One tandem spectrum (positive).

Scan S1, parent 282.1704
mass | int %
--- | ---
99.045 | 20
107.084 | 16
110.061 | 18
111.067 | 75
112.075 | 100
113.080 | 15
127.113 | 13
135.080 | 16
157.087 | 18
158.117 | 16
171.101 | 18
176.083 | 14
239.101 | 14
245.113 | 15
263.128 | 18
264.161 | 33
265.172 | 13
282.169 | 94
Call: C15H24NO4+; most likely C15H23NO4 as [M+H]+. No structure assigned. (p = 0.84). Eluted at 3.5 min.
Fragment ions: 99.045 C5H7O2+ | 110.061 C6H8NO+ | 112.075 C6H10NO+ | 135.080 C9H11O+ | 157.087 C8H13O3+ | 158.117 C8H16NO2+ | 171.101 C9H15O3+ | 176.083 C11H12O2+• | 264.161 C15H22NO3+ | 282.169 C15H24NO4+ precursor
Structure candidates for C15H23NO4 [M+H]+, most likely first: 0.45 Cycloheximide, CC1CC(C)C(=O)C(C(O)CC2CC(=O)NC(=O)C2)C1 | 0.06 11-azaartemisinin, CC1CCC2C(C)C(O)=NC3OC4(C)CCC1C32OO4 | 0.49 something else

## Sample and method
Organism or sample type: Homo sapiens
MS platform: maXis
Study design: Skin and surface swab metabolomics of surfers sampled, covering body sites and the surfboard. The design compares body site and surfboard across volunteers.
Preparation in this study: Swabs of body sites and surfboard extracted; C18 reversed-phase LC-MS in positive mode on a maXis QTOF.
Material: skin swab: Eye
Method: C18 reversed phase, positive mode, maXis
Dataset: Surferbiome Ireland
